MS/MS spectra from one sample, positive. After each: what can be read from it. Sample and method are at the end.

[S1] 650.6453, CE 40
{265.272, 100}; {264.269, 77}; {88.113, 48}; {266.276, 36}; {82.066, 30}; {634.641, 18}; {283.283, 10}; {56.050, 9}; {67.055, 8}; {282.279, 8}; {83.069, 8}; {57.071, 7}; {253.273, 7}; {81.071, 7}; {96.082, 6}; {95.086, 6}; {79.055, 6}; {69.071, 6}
Cer 18:1;O2/24:0, C42H83NO3, [M+H]+; ceramide by its class-specific fragments. Retention time: 504 s.
Peak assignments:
  56.050 C3H6N+
  57.071 C4H9+
  67.055 C5H7+
  69.071 C5H9+
  79.055 C6H7+
  81.071 C6H9+
  82.066 C5H8N+
  88.113 C5H14N+
  95.086 C7H11+
  96.082 C6H10N+

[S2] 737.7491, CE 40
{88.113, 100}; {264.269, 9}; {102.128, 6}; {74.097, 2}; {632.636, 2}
Best formula C47H96N2O3 as [M+H]+; not identified further. Retention time: 504 s.
Peak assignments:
  88.113 C5H14N+
  102.128 C6H16N+

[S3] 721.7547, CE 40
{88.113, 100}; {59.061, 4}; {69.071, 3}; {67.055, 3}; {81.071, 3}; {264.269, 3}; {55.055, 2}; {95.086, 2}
Formula only (level 4): ion C47H97N2O2+; adduct uncertain. Retention time: 504 s.
Peak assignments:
  59.061 C2H7N2+
  88.113 C5H14N+

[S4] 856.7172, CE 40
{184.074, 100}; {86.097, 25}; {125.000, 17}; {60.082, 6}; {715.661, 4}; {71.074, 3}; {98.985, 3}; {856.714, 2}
[M+H]+ of PC O-42:2, C50H98NO7P (rule-based lipid annotation). Retention time: 506 s.
Peak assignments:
  60.082 C3H10N+
  86.097 C5H12N+
  125.000 C2H6O4P+
  184.074 C5H15NO4P+
  856.714 precursor

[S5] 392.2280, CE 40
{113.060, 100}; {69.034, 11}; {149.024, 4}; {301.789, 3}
Likely formula C18H30O8 ([M+NH4]+, ion C18H34NO8+). Estimated probability 0.98. Retention time: 507 s.
Peak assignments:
  69.034 C4H5O+
  113.060 C6H9O2+
  149.024 C8H5O3+
Candidates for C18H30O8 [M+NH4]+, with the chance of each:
  C=C(C)C(=O)OCCOCCOCCOCCOCCOC(=O)C(=C)C, p=53%
  none of these, p=47%

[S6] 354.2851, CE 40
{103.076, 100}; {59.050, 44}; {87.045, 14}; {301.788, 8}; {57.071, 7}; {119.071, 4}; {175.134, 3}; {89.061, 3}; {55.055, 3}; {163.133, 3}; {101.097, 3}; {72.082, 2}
Likely formula C17H36O6 ([M+NH4]+, ion C17H40NO6+). Class: Organooxygen compounds. Estimated probability 0.95. Retention time: 507 s.
Peak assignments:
  57.071 C4H9+
  59.050 C3H7O+
  87.045 C4H7O2+
  103.076 C5H11O2+
Candidates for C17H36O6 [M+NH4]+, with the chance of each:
  CCCCOCCOCCOCOCCOCCOCCCC, p=38%
  none of these, p=62%

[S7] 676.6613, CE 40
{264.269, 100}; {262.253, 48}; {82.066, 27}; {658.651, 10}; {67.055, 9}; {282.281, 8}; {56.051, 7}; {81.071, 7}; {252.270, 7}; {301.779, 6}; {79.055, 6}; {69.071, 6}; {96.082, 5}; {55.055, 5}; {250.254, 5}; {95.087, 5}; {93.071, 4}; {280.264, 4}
ceramide; Cer 44:2;O2; C44H85NO3; [M+H]+. Retention time: 509 s.
Peak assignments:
  55.055 C4H7+
  56.051 C3H6N+
  67.055 C5H7+
  69.071 C5H9+
  79.055 C6H7+
  81.071 C6H9+
  82.066 C5H8N+
  93.071 C7H9+
  95.087 C7H11+
  96.082 C6H10N+
  250.254 C17H32N+
  252.270 C17H34N+
  282.281 C18H36NO+

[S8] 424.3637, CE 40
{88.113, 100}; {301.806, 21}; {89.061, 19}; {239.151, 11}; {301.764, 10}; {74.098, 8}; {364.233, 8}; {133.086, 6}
Ion formula C22H50NO6+; adduct and structure open. Estimated probability 0.94. Retention time: 511 s.
Peak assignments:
  239.151 C10H23O6+

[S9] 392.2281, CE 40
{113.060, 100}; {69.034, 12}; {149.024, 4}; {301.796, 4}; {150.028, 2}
Likely formula C18H30O8 ([M+NH4]+, ion C18H34NO8+). Estimated probability 0.98. Retention time: 511 s.
Peak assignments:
  69.034 C4H5O+
  113.060 C6H9O2+
Candidates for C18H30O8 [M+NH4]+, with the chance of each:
  C=C(C)C(=O)OCCOCCOCCOCCOCCOC(=O)C(=C)C, p=53%
  none of these, p=47%

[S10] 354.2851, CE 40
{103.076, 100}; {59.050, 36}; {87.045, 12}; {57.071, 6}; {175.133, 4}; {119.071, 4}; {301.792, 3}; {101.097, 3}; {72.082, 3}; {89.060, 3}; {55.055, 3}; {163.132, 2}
Likely formula C17H36O6 ([M+NH4]+, ion C17H40NO6+). Estimated probability 0.95. Retention time: 511 s.
Peak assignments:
  57.071 C4H9+
  59.050 C3H7O+
  87.045 C4H7O2+
  103.076 C5H11O2+
  175.133 C9H19O3+
Candidates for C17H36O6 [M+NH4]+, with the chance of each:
  CCCCOCCOCCOCOCCOCCOCCCC, p=38%
  none of these, p=62%

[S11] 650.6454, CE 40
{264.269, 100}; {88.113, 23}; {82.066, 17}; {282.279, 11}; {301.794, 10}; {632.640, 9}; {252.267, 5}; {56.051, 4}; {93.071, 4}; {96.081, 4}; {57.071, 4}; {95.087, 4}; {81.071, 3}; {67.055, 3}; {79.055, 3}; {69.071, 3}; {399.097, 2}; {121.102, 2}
ceramide; Cer 18:1;O2/24:0; C42H83NO3; [M+H]+. Double-bond positions are not determined. Retention time: 513 s.
Peak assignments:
  56.051 C3H6N+
  82.066 C5H8N+
  88.113 C5H14N+
  93.071 C7H9+
  632.640 C42H82NO2+ loss of H2O

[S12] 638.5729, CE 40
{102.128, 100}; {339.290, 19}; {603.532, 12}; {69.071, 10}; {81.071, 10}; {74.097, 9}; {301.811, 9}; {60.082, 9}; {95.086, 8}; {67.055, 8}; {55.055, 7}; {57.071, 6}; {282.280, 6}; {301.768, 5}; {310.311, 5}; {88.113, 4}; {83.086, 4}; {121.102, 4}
Ion formula C39H76NO5+; adduct and structure open. Estimated probability 1.00. Retention time: 514 s.
Peak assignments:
  55.055 C4H7+
  57.071 C4H9+
  67.055 C5H7+
  69.071 C5H9+
  81.071 C6H9+
  95.086 C7H11+

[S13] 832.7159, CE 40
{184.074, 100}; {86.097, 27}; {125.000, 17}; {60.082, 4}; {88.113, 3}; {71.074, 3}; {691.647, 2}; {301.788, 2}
Lipid: PC O-40:0 (C48H98NO7P, [M+H]+). Retention time: 515 s.
Peak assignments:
  60.082 C3H10N+
  86.097 C5H12N+
  125.000 C2H6O4P+
  184.074 C5H15NO4P+

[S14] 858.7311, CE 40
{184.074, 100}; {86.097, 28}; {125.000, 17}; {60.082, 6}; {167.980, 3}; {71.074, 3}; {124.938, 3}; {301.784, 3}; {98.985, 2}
Lipid: PC O-42:1 (C50H100NO7P, [M+H]+). Retention time: 515 s.
Peak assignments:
  60.082 C3H10N+
  86.097 C5H12N+
  125.000 C2H6O4P+
  184.074 C5H15NO4P+

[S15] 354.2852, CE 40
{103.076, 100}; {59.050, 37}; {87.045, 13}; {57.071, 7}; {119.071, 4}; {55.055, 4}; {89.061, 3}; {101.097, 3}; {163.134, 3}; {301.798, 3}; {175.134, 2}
Likely formula C17H36O6 ([M+NH4]+, ion C17H40NO6+). Estimated probability 0.95. Retention time: 516 s.
Peak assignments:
  57.071 C4H9+
  59.050 C3H7O+
  87.045 C4H7O2+
  103.076 C5H11O2+
Candidates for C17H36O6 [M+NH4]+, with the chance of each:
  CCCCOCCOCCOCOCCOCCOCCCC, p=38%
  none of these, p=62%

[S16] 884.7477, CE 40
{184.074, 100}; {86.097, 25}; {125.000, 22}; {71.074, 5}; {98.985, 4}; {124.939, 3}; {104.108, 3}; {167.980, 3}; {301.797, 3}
[M+H]+ of PC O-44:2, C52H102NO7P (rule-based lipid annotation). Only the total of carbons and double bonds is known. Retention time: 517 s.
Peak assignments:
  86.097 C5H12N+
  98.985 H4O4P+
  125.000 C2H6O4P+
  184.074 C5H15NO4P+

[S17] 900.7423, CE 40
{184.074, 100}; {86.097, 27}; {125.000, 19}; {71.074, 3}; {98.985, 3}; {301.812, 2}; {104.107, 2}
[M+H]+ of PC 44:1, C52H102NO8P (rule-based lipid annotation). Retention time: 517 s.
Peak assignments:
  86.097 C5H12N+
  125.000 C2H6O4P+
  184.074 C5H15NO4P+

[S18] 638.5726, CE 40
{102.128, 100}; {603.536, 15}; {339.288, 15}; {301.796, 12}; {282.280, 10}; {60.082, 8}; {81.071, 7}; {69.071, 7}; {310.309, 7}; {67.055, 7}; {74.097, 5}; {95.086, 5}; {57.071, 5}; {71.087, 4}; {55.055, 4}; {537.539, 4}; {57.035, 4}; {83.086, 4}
Ion formula C39H76NO5+; adduct and structure open. Class: Glycerolipids. Estimated probability 1.00. Retention time: 518 s.
Peak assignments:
  55.055 C4H7+
  57.071 C4H9+
  67.055 C5H7+
  69.071 C5H9+
  71.087 C5H11+
  81.071 C6H9+
  95.086 C7H11+

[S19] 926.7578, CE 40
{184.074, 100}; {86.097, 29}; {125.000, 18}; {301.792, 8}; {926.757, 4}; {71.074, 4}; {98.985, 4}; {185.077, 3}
PC 46:2, C54H104NO8P, [M+H]+; phosphatidylcholine by its class-specific fragments. Retention time: 519 s.
Peak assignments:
  86.097 C5H12N+
  125.000 C2H6O4P+
  184.074 C5H15NO4P+
  926.757 precursor

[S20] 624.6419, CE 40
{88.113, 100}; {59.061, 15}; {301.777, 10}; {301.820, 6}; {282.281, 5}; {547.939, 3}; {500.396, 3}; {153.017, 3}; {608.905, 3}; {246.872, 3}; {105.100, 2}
No annotation. Retention time: 519 s.

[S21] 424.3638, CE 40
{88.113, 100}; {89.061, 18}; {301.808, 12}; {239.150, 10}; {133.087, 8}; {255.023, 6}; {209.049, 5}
Ion formula C22H50NO6+; adduct and structure open. Estimated probability 0.94. Retention time: 519 s.
Peak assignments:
  239.150 C10H23O6+

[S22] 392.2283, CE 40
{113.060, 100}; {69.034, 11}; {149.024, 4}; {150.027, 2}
Likely formula C18H30O8 ([M+NH4]+, ion C18H34NO8+). Estimated probability 0.98. Retention time: 520 s.
Peak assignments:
  69.034 C4H5O+
  113.060 C6H9O2+
  149.024 C8H5O3+
Candidates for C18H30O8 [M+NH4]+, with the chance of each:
  C=C(C)C(=O)OCCOCCOCCOCCOCCOC(=O)C(=C)C, p=53%
  none of these, p=47%

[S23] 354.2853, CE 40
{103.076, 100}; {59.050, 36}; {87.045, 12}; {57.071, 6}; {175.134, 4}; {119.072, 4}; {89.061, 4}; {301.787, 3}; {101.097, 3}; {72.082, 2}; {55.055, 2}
Likely formula C17H36O6 ([M+NH4]+, ion C17H40NO6+). Estimated probability 0.95. Retention time: 520 s.
Peak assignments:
  57.071 C4H9+
  59.050 C3H7O+
  87.045 C4H7O2+
  103.076 C5H11O2+
  175.134 C9H19O3+
Candidates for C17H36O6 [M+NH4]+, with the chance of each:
  CCCCOCCOCCOCOCCOCCOCCCC, p=38%
  none of these, p=62%

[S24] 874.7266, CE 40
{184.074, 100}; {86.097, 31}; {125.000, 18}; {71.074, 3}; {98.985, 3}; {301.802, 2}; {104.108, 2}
[M+H]+ of PC 42:0, C50H100NO8P (rule-based lipid annotation). Retention time: 520 s.
Peak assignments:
  86.097 C5H12N+
  125.000 C2H6O4P+
  184.074 C5H15NO4P+

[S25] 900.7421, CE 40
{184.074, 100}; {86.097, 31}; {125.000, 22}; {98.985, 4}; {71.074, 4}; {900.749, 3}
Fragments are those of a phosphatidylcholine. Mass fits PC 44:1, C52H102NO8P, as [M+H]+. Retention time: 521 s.
Peak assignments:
  86.097 C5H12N+
  125.000 C2H6O4P+
  184.074 C5H15NO4P+
  900.749 precursor

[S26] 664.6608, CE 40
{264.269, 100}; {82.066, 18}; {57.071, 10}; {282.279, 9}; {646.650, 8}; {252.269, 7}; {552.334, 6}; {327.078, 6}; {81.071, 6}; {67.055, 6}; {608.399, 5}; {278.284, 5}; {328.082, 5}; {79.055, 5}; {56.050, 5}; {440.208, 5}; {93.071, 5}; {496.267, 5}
Fragments are those of a ceramide. Mass fits Cer 18:1;O2/25:0, C43H85NO3, as [M+H]+. Retention time: 522 s.
Peak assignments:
  56.050 C3H6N+
  57.071 C4H9+
  67.055 C5H7+
  79.055 C6H7+
  81.071 C6H9+
  82.066 C5H8N+
  93.071 C7H9+

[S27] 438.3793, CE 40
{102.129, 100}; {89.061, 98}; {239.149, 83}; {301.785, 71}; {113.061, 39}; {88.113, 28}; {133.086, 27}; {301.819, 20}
Ion formula C23H52NO6+; adduct and structure open. Estimated probability 0.96. Retention time: 522 s.
Peak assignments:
  113.061 C6H9O2+

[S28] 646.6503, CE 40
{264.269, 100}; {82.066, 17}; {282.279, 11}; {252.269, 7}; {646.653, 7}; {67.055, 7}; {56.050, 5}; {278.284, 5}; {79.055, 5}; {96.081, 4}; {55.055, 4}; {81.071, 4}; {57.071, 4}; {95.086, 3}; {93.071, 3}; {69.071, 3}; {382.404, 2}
Fragments are those of a ceramide. Mass fits Cer 18:1;O2/25:0, C43H85NO3, as [M+H-H2O]+. Retention time: 522 s.
Peak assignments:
  56.050 C3H6N+
  67.055 C5H7+
  79.055 C6H7+
  82.066 C5H8N+
  96.081 C6H10N+
  252.269 C17H34N+
  646.653 precursor

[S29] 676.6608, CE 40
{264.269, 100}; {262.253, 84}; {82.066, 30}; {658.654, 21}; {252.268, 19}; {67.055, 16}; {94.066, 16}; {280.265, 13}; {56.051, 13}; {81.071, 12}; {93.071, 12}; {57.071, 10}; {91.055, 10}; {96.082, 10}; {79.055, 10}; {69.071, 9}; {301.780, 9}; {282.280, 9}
Lipid: Cer 44:2;O2 (C44H85NO3, [M+H]+). Retention time: 522 s.
Peak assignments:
  56.051 C3H6N+
  57.071 C4H9+
  67.055 C5H7+
  69.071 C5H9+
  79.055 C6H7+
  81.071 C6H9+
  82.066 C5H8N+
  91.055 C7H7+
  93.071 C7H9+
  94.066 C6H8N+
  96.082 C6H10N+
  280.265 C18H34NO+
  658.654 C44H84NO2+ loss of H2O

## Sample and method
Source: Homo sapiens; Rickettsia parkeri
Mass spectrometer: Thermo Q Exactive HF hybrid Orbitrap
Study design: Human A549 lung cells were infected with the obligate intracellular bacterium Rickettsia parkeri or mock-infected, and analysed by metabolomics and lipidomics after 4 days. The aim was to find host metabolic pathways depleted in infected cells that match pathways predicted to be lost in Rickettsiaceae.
Time: 4 days
Strain: A549
Treatment: Rickettsia parkeri infection
Material: A549 cells
Project: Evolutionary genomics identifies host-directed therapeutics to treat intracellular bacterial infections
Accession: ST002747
